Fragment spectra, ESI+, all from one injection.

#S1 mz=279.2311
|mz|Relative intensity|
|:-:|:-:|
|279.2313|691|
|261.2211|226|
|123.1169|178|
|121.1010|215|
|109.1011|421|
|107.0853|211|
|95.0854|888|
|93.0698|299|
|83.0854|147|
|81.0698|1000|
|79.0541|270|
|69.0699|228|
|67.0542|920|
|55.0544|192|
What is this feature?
Ion formula C18H31O2+; adduct and structure open. Likely class: Fatty Acyls. Possibly formed in the source. Estimated probability 1.00. Eluted at 364 s.
Peaks:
- 55.0544: C4H7+
- 67.0542: C5H7+
- 69.0699: C5H9+
- 79.0541: C6H7+
- 81.0698: C6H9+
- 83.0854: C6H11+
- 93.0698: C7H9+
- 95.0854: C7H11+
- 107.0853: C8H11+
- 109.1011: C8H13+
- 121.1010: C9H13+
- 123.1169: C9H15+
- 261.2211: C18H29O+ (H2O lost)
- 279.2313: C18H31O2+ (precursor)

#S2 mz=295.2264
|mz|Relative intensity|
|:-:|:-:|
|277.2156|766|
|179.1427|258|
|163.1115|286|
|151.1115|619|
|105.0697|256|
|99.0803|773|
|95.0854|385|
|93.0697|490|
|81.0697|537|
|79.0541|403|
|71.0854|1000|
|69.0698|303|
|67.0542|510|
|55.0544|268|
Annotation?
Ion formula C18H31O3+; adduct and structure open. Estimated probability 1.00. Eluted at 365 s.
Peaks:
- 55.0544: C4H7+
- 67.0542: C5H7+
- 69.0698: C5H9+
- 71.0854: C5H11+
- 79.0541: C6H7+
- 81.0697: C6H9+
- 93.0697: C7H9+
- 95.0854: C7H11+
- 99.0803: C6H11O+
- 105.0697: C8H9+
- 151.1115: C10H15O+
- 163.1115: C11H15O+
- 179.1427: C12H19O+
- 277.2156: C18H29O2+ (H2O lost)

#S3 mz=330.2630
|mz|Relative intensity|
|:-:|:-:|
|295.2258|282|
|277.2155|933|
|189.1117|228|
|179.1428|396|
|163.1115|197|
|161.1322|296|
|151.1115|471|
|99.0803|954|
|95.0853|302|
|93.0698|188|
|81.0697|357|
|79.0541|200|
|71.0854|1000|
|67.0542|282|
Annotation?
Ion formula C18H36NO4+; adduct and structure open. Estimated probability 0.99. Eluted at 365 s.
Peaks:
- 67.0542: C5H7+
- 71.0854: C5H11+
- 79.0541: C6H7+
- 81.0697: C6H9+
- 93.0698: C7H9+
- 95.0853: C7H11+
- 99.0803: C6H11O+
- 151.1115: C10H15O+
- 161.1322: C12H17+
- 163.1115: C11H15O+
- 179.1428: C12H19O+
- 189.1117: C9H17O4+
- 277.2155: C18H29O2+ (2 H2O + NH3 lost)
- 295.2258: C18H31O3+ (H2O + NH3 lost)

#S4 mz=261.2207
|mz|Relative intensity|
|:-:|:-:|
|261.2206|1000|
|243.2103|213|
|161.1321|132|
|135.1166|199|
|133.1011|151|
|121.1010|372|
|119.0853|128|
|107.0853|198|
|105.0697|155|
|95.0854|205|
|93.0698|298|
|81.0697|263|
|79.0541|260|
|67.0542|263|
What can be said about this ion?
Ion formula C18H29O+; adduct and structure open. Estimated probability 1.00. Eluted at 365 s.
Peaks:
- 67.0542: C5H7+
- 79.0541: C6H7+
- 81.0697: C6H9+
- 93.0698: C7H9+
- 95.0854: C7H11+
- 105.0697: C8H9+
- 107.0853: C8H11+
- 119.0853: C9H11+
- 121.1010: C9H13+
- 133.1011: C10H13+
- 135.1166: C10H15+
- 161.1321: C12H17+
- 243.2103: C18H27+ (H2O lost)
- 261.2206: C18H29O+ (precursor)

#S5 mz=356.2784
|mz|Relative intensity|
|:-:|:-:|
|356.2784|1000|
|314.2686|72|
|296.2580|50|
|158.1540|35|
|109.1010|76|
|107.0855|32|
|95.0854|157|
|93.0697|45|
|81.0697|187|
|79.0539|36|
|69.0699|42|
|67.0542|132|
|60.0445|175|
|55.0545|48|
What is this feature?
Ion formula C20H38NO4+; adduct and structure open. Estimated probability 1.00. Eluted at 366 s.
Peaks:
- 55.0545: C4H7+
- 60.0445: C2H6NO+
- 67.0542: C5H7+
- 69.0699: C5H9+
- 79.0539: C6H7+
- 81.0697: C6H9+
- 93.0697: C7H9+
- 95.0854: C7H11+
- 107.0855: C8H11+
- 109.1010: C8H13+
- 158.1540: C9H20NO+
- 296.2580: C18H34NO2+ (C2H4O2 lost)
- 314.2686: C18H36NO3+ (C2H2O lost)
- 356.2784: C20H38NO4+ (precursor)

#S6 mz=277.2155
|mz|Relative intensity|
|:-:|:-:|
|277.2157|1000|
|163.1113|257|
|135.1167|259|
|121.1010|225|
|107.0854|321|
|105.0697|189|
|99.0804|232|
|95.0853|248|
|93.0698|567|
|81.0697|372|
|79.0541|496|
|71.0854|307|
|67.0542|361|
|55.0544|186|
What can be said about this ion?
Ion formula C18H29O2+; adduct and structure open. Estimated probability 1.00. Eluted at 366 s.
Peaks:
- 55.0544: C4H7+
- 67.0542: C5H7+
- 71.0854: C5H11+
- 79.0541: C6H7+
- 81.0697: C6H9+
- 93.0698: C7H9+
- 95.0853: C7H11+
- 99.0804: C6H11O+
- 105.0697: C8H9+
- 107.0854: C8H11+
- 121.1010: C9H13+
- 135.1167: C10H15+
- 163.1113: C11H15O+
- 277.2157: C18H29O2+ (precursor)

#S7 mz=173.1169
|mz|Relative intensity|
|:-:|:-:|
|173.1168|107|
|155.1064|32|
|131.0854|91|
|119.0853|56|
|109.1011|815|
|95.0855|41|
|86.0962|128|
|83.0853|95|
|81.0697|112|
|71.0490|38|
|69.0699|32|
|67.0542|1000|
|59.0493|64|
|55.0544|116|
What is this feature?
The ion is best explained as C9H17O3+. Eluted at 367 s.
Peaks:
- 55.0544: C4H7+
- 59.0493: C3H7O+
- 67.0542: C5H7+
- 81.0697: C6H9+ (C3H8O3 lost)
- 83.0853: C6H11+ (C3H6O3 lost)
- 95.0855: C7H11+ (C2H6O3 lost)
- 109.1011: C8H13+ (CH2O2 + H2O lost)
- 119.0853: C9H11+ (3 H2O lost)
- 173.1168: C9H17O3+ (precursor)

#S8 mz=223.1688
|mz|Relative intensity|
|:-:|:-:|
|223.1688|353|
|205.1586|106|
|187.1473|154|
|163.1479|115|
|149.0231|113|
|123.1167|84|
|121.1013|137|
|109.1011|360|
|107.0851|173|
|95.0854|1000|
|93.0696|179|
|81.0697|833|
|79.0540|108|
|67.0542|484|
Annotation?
Ion formula C14H23O2+; adduct and structure open. Estimated probability 1.00. Eluted at 368 s.
Peaks:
- 67.0542: C5H7+
- 79.0540: C6H7+
- 81.0697: C6H9+
- 93.0696: C7H9+
- 95.0854: C7H11+
- 107.0851: C8H11+
- 109.1011: C8H13+
- 121.1013: C9H13+
- 123.1167: C9H15+
- 163.1479: C12H19+ (C2H4O2 lost)
- 187.1473: C14H19+ (2 H2O lost)
- 205.1586: C14H21O+ (H2O lost)
- 223.1688: C14H23O2+ (precursor)

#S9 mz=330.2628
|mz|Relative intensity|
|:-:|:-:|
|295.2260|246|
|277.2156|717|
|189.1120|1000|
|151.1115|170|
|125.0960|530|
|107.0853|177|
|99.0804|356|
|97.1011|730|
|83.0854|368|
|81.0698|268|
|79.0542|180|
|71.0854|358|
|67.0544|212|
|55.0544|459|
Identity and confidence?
Ion formula C18H36NO4+; adduct and structure open. Likely class: Fatty Acyls. Estimated probability 1.00. Eluted at 369 s.
Peaks:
- 55.0544: C4H7+
- 67.0544: C5H7+
- 71.0854: C5H11+
- 79.0542: C6H7+
- 81.0698: C6H9+
- 83.0854: C6H11+
- 97.1011: C7H13+
- 99.0804: C6H11O+
- 107.0853: C8H11+
- 125.0960: C8H13O+
- 151.1115: C10H15O+
- 189.1120: C9H17O4+
- 277.2156: C18H29O2+ (2 H2O + NH3 lost)
- 295.2260: C18H31O3+ (H2O + NH3 lost)

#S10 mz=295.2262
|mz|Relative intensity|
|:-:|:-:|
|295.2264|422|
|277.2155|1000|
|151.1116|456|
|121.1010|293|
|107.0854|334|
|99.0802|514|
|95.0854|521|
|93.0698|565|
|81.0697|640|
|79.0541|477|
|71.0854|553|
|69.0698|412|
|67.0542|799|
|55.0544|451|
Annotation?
Ion formula C18H31O3+; adduct and structure open. Estimated probability 1.00. Eluted at 369 s.
Peaks:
- 55.0544: C4H7+
- 67.0542: C5H7+
- 69.0698: C5H9+
- 71.0854: C5H11+
- 79.0541: C6H7+
- 81.0697: C6H9+
- 93.0698: C7H9+
- 95.0854: C7H11+
- 99.0802: C6H11O+
- 107.0854: C8H11+
- 121.1010: C9H13+
- 151.1116: C10H15O+
- 277.2155: C18H29O2+ (H2O lost)
- 295.2264: C18H31O3+ (precursor)

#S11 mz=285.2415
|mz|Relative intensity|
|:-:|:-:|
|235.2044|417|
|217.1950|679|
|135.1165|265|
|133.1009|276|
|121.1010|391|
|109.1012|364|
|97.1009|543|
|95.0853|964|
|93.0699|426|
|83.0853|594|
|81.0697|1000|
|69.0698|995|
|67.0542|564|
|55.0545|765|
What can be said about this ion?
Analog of Methyl 12-hydroxyoctadecanoate (CCCCCCC(O)CCCCCCCCCCC(=O)OC); mass difference -30.0470, -C2H6. Formula C17H32O3, [M+H]+. The formula is firmer than the structure. Eluted at 369 s.
Peaks:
- 55.0545: C4H7+
- 67.0542: C5H7+
- 69.0698: C5H9+
- 81.0697: C6H9+
- 83.0853: C6H11+
- 93.0699: C7H9+
- 95.0853: C7H11+
- 97.1009: C7H13+
- 109.1012: C8H13+
- 121.1010: C9H13+
- 133.1009: C10H13+
- 135.1165: C10H15+
- 217.1950: C16H25+ (CH8O3 lost)
- 235.2044: C16H27O+ (CH6O2 lost)

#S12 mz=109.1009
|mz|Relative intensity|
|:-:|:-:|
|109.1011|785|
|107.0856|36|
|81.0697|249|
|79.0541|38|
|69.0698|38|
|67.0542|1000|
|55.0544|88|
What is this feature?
Ion formula C8H13+; adduct and structure open. Estimated probability 1.00. Eluted at 369 s.
Peaks:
- 55.0544: C4H7+ (C4H6 lost)
- 67.0542: C5H7+ (C3H6 lost)
- 81.0697: C6H9+ (C2H4 lost)
- 109.1011: C8H13+ (precursor)

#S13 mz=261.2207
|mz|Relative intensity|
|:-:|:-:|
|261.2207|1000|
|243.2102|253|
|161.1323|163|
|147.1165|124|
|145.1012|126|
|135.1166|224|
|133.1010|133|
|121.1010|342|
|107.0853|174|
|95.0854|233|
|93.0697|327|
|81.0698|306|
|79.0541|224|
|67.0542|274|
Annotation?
Ion formula C18H29O+; adduct and structure open. Estimated probability 1.00. Eluted at 369 s.
Peaks:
- 67.0542: C5H7+
- 79.0541: C6H7+
- 81.0698: C6H9+
- 93.0697: C7H9+
- 95.0854: C7H11+
- 107.0853: C8H11+
- 121.1010: C9H13+
- 133.1010: C10H13+
- 135.1166: C10H15+
- 145.1012: C11H13+
- 147.1165: C11H15+
- 161.1323: C12H17+
- 243.2102: C18H27+ (H2O lost)
- 261.2207: C18H29O+ (precursor)

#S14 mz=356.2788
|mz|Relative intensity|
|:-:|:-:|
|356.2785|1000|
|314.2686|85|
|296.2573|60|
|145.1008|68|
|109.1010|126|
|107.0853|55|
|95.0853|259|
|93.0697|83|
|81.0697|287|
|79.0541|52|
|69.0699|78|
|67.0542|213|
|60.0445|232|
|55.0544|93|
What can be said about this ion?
Ion formula C20H38NO4+; adduct and structure open. Estimated probability 1.00. Eluted at 369 s.
Peaks:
- 55.0544: C4H7+
- 60.0445: C2H6NO+
- 67.0542: C5H7+
- 69.0699: C5H9+
- 79.0541: C6H7+
- 81.0697: C6H9+
- 93.0697: C7H9+
- 95.0853: C7H11+
- 107.0853: C8H11+
- 109.1010: C8H13+
- 145.1008: C11H13+
- 296.2573: C18H34NO2+ (C2H4O2 lost)
- 314.2686: C18H36NO3+ (C2H2O lost)
- 356.2785: C20H38NO4+ (precursor)

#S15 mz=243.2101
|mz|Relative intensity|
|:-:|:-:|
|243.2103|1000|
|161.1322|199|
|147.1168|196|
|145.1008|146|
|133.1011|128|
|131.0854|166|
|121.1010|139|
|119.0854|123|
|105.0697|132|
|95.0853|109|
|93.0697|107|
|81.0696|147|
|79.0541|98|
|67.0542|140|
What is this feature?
Ion formula C18H27+; adduct and structure open. Estimated probability 1.00. Eluted at 370 s.
Peaks:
- 67.0542: C5H7+
- 79.0541: C6H7+
- 81.0696: C6H9+
- 93.0697: C7H9+
- 95.0853: C7H11+
- 105.0697: C8H9+
- 119.0854: C9H11+
- 121.1010: C9H13+
- 131.0854: C10H11+
- 133.1011: C10H13+
- 145.1008: C11H13+ (C7H14 lost)
- 147.1168: C11H15+ (C7H12 lost)
- 161.1322: C12H17+ (C6H10 lost)
- 243.2103: C18H27+ (precursor)

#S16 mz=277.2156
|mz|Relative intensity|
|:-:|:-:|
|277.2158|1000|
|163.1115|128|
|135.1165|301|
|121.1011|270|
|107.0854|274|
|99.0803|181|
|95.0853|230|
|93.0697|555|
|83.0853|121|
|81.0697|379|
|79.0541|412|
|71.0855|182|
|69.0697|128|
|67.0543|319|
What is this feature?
Ion formula C18H29O2+; adduct and structure open. Estimated probability 1.00. Eluted at 370 s.
Peaks:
- 67.0543: C5H7+
- 69.0697: C5H9+
- 71.0855: C5H11+
- 79.0541: C6H7+
- 81.0697: C6H9+
- 83.0853: C6H11+
- 93.0697: C7H9+
- 95.0853: C7H11+
- 99.0803: C6H11O+
- 107.0854: C8H11+
- 121.1011: C9H13+
- 135.1165: C10H15+
- 163.1115: C11H15O+
- 277.2158: C18H29O2+ (precursor)

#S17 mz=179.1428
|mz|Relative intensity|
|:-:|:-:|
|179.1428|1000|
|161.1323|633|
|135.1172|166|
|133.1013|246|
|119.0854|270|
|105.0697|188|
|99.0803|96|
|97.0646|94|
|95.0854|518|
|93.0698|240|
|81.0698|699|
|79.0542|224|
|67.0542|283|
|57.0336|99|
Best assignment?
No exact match. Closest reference: 12-Hydroxy lauric acid, O=C(O)CCCCCCCCCCCO ([M+H-2H2O]+ 181.1587), shifted by -2.0157 (-H2). That gives C12H19O+. The formula is firmer than the structure. Eluted at 371 s.
Peaks:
- 57.0336: C3H5O+
- 67.0542: C5H7+
- 79.0542: C6H7+
- 81.0698: C6H9+ (C6H10O lost)
- 93.0698: C7H9+ (C5H10O lost)
- 95.0854: C7H11+ (C5H8O lost)
- 97.0646: C6H9O+ (C6H10 lost)
- 99.0803: C6H11O+ (C6H8 lost)
- 105.0697: C8H9+ (C4H10O lost)
- 119.0854: C9H11+ (C3H8O lost)
- 133.1013: C10H13+ (C2H6O lost)
- 135.1172: C10H15+ (C2H4O lost)
- 161.1323: C12H17+ (H2O lost)
- 179.1428: C12H19O+ (precursor)

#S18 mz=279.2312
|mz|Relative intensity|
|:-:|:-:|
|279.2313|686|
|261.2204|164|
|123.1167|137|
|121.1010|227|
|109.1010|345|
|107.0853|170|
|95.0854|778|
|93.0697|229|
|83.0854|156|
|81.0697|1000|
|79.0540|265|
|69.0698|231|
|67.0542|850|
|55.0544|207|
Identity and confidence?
Ion formula C18H31O2+; adduct and structure open. Likely class: Fatty Acyls. Estimated probability 1.00. Eluted at 372 s.
Peaks:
- 55.0544: C4H7+
- 67.0542: C5H7+
- 69.0698: C5H9+
- 79.0540: C6H7+
- 81.0697: C6H9+
- 83.0854: C6H11+
- 93.0697: C7H9+
- 95.0854: C7H11+
- 107.0853: C8H11+
- 109.1010: C8H13+
- 121.1010: C9H13+
- 123.1167: C9H15+
- 261.2204: C18H29O+ (H2O lost)
- 279.2313: C18H31O2+ (precursor)

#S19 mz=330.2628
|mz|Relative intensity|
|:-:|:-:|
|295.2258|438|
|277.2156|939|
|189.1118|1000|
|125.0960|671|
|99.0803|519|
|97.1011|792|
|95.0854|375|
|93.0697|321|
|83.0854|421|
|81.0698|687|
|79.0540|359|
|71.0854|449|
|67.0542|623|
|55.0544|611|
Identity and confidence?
Ion formula C18H36NO4+; adduct and structure open. Estimated probability 1.00. Eluted at 372 s.
Peaks:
- 55.0544: C4H7+
- 67.0542: C5H7+
- 71.0854: C5H11+
- 79.0540: C6H7+
- 81.0698: C6H9+
- 83.0854: C6H11+
- 93.0697: C7H9+
- 95.0854: C7H11+
- 97.1011: C7H13+
- 99.0803: C6H11O+
- 125.0960: C8H13O+
- 189.1118: C9H17O4+
- 277.2156: C18H29O2+ (2 H2O + NH3 lost)
- 295.2258: C18H31O3+ (H2O + NH3 lost)

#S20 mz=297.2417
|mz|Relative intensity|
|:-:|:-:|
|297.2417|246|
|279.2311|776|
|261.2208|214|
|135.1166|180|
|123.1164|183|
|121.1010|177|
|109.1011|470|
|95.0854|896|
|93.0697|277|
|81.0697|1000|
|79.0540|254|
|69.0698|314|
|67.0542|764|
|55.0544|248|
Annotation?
Ion formula C18H33O3+; adduct and structure open. Estimated probability 1.00. Eluted at 372 s.
Peaks:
- 55.0544: C4H7+
- 67.0542: C5H7+
- 69.0698: C5H9+
- 79.0540: C6H7+
- 81.0697: C6H9+
- 93.0697: C7H9+
- 95.0854: C7H11+
- 109.1011: C8H13+
- 121.1010: C9H13+
- 123.1164: C9H15+
- 135.1166: C10H15+
- 261.2208: C18H29O+ (2 H2O lost)
- 279.2311: C18H31O2+ (H2O lost)
- 297.2417: C18H33O3+ (precursor)

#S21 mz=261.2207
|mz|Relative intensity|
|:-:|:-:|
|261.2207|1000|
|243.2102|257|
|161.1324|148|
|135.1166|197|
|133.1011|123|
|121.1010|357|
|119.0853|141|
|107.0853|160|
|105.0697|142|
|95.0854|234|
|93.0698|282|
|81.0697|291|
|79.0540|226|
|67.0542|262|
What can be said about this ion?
Ion formula C18H29O+; adduct and structure open. Estimated probability 1.00. Eluted at 372 s.
Peaks:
- 67.0542: C5H7+
- 79.0540: C6H7+
- 81.0697: C6H9+
- 93.0698: C7H9+
- 95.0854: C7H11+
- 105.0697: C8H9+
- 107.0853: C8H11+
- 119.0853: C9H11+
- 121.1010: C9H13+
- 133.1011: C10H13+
- 135.1166: C10H15+
- 161.1324: C12H17+
- 243.2102: C18H27+ (H2O lost)
- 261.2207: C18H29O+ (precursor)

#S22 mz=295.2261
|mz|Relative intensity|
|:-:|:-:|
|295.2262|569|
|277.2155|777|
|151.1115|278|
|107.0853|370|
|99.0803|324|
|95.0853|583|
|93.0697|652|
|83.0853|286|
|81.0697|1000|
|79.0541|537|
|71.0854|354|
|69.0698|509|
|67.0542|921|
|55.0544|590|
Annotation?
Ion formula C18H31O3+; adduct and structure open. Estimated probability 1.00. Eluted at 373 s.
Peaks:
- 55.0544: C4H7+
- 67.0542: C5H7+
- 69.0698: C5H9+
- 71.0854: C5H11+
- 79.0541: C6H7+
- 81.0697: C6H9+
- 83.0853: C6H11+
- 93.0697: C7H9+
- 95.0853: C7H11+
- 99.0803: C6H11O+
- 107.0853: C8H11+
- 151.1115: C10H15O+
- 277.2155: C18H29O2+ (H2O lost)
- 295.2262: C18H31O3+ (precursor)

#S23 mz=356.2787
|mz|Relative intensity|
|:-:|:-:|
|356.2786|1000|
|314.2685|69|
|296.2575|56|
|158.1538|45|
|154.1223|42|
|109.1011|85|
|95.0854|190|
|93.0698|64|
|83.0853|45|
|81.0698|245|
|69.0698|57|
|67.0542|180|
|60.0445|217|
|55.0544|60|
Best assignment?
Ion formula C20H38NO4+; adduct and structure open. Estimated probability 1.00. Eluted at 373 s.
Peaks:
- 55.0544: C4H7+
- 60.0445: C2H6NO+
- 67.0542: C5H7+
- 69.0698: C5H9+
- 81.0698: C6H9+
- 83.0853: C6H11+
- 93.0698: C7H9+
- 95.0854: C7H11+
- 109.1011: C8H13+
- 154.1223: C9H16NO+
- 158.1538: C9H20NO+
- 296.2575: C18H34NO2+ (C2H4O2 lost)
- 314.2685: C18H36NO3+ (C2H2O lost)
- 356.2786: C20H38NO4+ (precursor)

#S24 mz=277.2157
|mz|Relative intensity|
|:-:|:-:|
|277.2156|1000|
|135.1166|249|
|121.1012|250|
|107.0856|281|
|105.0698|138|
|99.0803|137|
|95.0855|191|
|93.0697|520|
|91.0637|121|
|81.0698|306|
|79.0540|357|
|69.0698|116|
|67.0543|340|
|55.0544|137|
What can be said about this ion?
Ion formula C18H29O2+; adduct and structure open. Estimated probability 1.00. Eluted at 374 s.
Peaks:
- 55.0544: C4H7+
- 67.0543: C5H7+
- 69.0698: C5H9+
- 79.0540: C6H7+
- 81.0698: C6H9+
- 93.0697: C7H9+
- 95.0855: C7H11+
- 99.0803: C6H11O+
- 105.0698: C8H9+
- 107.0856: C8H11+
- 121.1012: C9H13+
- 135.1166: C10H15+
- 277.2156: C18H29O2+ (precursor)

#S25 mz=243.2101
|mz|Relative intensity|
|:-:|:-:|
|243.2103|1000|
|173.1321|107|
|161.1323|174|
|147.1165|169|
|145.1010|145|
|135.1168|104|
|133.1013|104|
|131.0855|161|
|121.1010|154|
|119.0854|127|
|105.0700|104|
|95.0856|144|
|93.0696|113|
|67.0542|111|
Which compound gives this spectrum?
Ion formula C18H27+; adduct and structure open. Estimated probability 1.00. Eluted at 374 s.
Peaks:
- 67.0542: C5H7+
- 93.0696: C7H9+
- 95.0856: C7H11+
- 105.0700: C8H9+
- 119.0854: C9H11+
- 121.1010: C9H13+
- 131.0855: C10H11+
- 133.1013: C10H13+
- 135.1168: C10H15+
- 145.1010: C11H13+ (C7H14 lost)
- 147.1165: C11H15+ (C7H12 lost)
- 161.1323: C12H17+ (C6H10 lost)
- 173.1321: C13H17+ (C5H10 lost)
- 243.2103: C18H27+ (precursor)

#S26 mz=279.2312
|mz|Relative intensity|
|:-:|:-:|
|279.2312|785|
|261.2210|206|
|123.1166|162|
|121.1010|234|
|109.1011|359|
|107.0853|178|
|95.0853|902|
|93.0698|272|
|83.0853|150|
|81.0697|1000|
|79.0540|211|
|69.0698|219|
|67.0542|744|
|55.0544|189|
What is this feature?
Ion formula C18H31O2+; adduct and structure open. Estimated probability 1.00. Eluted at 376 s.
Peaks:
- 55.0544: C4H7+
- 67.0542: C5H7+
- 69.0698: C5H9+
- 79.0540: C6H7+
- 81.0697: C6H9+
- 83.0853: C6H11+
- 93.0698: C7H9+
- 95.0853: C7H11+
- 107.0853: C8H11+
- 109.1011: C8H13+
- 121.1010: C9H13+
- 123.1166: C9H15+
- 261.2210: C18H29O+ (H2O lost)
- 279.2312: C18H31O2+ (precursor)

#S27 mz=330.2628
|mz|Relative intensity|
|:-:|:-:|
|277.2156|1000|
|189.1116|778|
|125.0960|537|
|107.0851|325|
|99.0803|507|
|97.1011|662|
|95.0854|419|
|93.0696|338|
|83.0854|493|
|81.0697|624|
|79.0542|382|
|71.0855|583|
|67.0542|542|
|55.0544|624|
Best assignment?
Ion formula C18H36NO4+; adduct and structure open. Estimated probability 1.00. Eluted at 376 s.
Peaks:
- 55.0544: C4H7+
- 67.0542: C5H7+
- 71.0855: C5H11+
- 79.0542: C6H7+
- 81.0697: C6H9+
- 83.0854: C6H11+
- 93.0696: C7H9+
- 95.0854: C7H11+
- 97.1011: C7H13+
- 99.0803: C6H11O+
- 107.0851: C8H11+
- 125.0960: C8H13O+
- 189.1116: C9H17O4+
- 277.2156: C18H29O2+ (2 H2O + NH3 lost)

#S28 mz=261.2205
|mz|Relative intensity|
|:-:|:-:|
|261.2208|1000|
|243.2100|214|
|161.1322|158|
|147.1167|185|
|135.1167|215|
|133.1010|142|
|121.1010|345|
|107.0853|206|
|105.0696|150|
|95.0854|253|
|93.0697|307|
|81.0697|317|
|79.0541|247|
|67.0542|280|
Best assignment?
Ion formula C18H29O+; adduct and structure open. Estimated probability 1.00. Eluted at 376 s.
Peaks:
- 67.0542: C5H7+
- 79.0541: C6H7+
- 81.0697: C6H9+
- 93.0697: C7H9+
- 95.0854: C7H11+
- 105.0696: C8H9+
- 107.0853: C8H11+
- 121.1010: C9H13+
- 133.1010: C10H13+
- 135.1167: C10H15+
- 147.1167: C11H15+
- 161.1322: C12H17+
- 243.2100: C18H27+ (H2O lost)
- 261.2208: C18H29O+ (precursor)

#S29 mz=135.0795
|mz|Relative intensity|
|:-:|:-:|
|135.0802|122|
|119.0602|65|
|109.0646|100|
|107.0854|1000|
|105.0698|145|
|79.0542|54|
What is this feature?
Ion formula C9H11O+; adduct and structure open. Likely class: Benzene and substituted derivatives. Possibly formed in the source. Estimated probability 1.00. Eluted at 377 s.
Peaks:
- 79.0542: C6H7+ (C3H4O lost)
- 105.0698: C8H9+ (CH2O lost)
- 107.0854: C8H11+ (CO lost)
- 109.0646: C7H9O+ (C2H2 lost)
- 135.0802: C9H11O+ (precursor)

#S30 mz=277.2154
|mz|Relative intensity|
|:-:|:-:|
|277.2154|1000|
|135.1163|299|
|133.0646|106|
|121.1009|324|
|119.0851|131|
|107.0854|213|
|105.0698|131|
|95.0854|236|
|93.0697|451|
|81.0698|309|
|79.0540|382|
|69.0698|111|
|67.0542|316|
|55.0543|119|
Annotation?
Ion formula C18H29O2+; adduct and structure open. Estimated probability 1.00. Eluted at 379 s.
Peaks:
- 55.0543: C4H7+
- 67.0542: C5H7+
- 69.0698: C5H9+
- 79.0540: C6H7+
- 81.0698: C6H9+
- 93.0697: C7H9+
- 95.0854: C7H11+
- 105.0698: C8H9+
- 107.0854: C8H11+
- 119.0851: C9H11+
- 121.1009: C9H13+
- 133.0646: C9H9O+
- 135.1163: C10H15+
- 277.2154: C18H29O2+ (precursor)

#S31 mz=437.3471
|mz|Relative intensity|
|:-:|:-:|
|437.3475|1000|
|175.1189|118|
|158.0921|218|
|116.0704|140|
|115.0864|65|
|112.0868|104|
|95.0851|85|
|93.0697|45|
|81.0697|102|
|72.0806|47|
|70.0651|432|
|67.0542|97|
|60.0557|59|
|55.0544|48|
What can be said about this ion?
Ion C24H45N4O3+, likely [M+H]+ of C24H44N4O3; structure open. Estimated probability 0.98. Eluted at 379 s.
Peaks:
- 55.0544: C4H7+
- 67.0542: C5H7+
- 70.0651: C4H8N+
- 72.0806: C4H10N+
- 81.0697: C6H9+
- 93.0697: C7H9+
- 95.0851: C7H11+
- 112.0868: C5H10N3+
- 115.0864: C5H11N2O+
- 116.0704: C5H10NO2+
- 158.0921: C6H12N3O2+
- 175.1189: C6H15N4O2+
- 437.3475: C24H45N4O3+ (precursor)

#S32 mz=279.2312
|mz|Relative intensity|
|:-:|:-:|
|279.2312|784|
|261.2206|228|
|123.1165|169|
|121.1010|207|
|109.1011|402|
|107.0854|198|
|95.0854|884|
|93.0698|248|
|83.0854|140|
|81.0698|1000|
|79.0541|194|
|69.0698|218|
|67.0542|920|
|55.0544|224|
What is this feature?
Ion formula C18H31O2+; adduct and structure open. Likely class: Fatty Acyls. Estimated probability 1.00. Eluted at 379 s.
Peaks:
- 55.0544: C4H7+
- 67.0542: C5H7+
- 69.0698: C5H9+
- 79.0541: C6H7+
- 81.0698: C6H9+
- 83.0854: C6H11+
- 93.0698: C7H9+
- 95.0854: C7H11+
- 107.0854: C8H11+
- 109.1011: C8H13+
- 121.1010: C9H13+
- 123.1165: C9H15+
- 261.2206: C18H29O+ (H2O lost)
- 279.2312: C18H31O2+ (precursor)

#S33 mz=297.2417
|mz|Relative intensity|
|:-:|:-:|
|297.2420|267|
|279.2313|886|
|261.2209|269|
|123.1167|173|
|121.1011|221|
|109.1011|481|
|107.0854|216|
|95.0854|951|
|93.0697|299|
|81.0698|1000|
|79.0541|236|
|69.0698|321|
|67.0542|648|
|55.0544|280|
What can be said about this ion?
Ion formula C18H33O3+; adduct and structure open. Estimated probability 1.00. Eluted at 380 s.
Peaks:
- 55.0544: C4H7+
- 67.0542: C5H7+
- 69.0698: C5H9+
- 79.0541: C6H7+
- 81.0698: C6H9+
- 93.0697: C7H9+
- 95.0854: C7H11+
- 107.0854: C8H11+
- 109.1011: C8H13+
- 121.1011: C9H13+
- 123.1167: C9H15+
- 261.2209: C18H29O+ (2 H2O lost)
- 279.2313: C18H31O2+ (H2O lost)
- 297.2420: C18H33O3+ (precursor)

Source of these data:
Source: Mus musculus
Instrument: Q Exactive
Preparation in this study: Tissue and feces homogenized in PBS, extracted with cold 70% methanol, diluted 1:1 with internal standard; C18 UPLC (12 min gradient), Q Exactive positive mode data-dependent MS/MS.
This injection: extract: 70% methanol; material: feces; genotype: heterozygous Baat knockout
Data set: BAAT knockout mouse metabolome
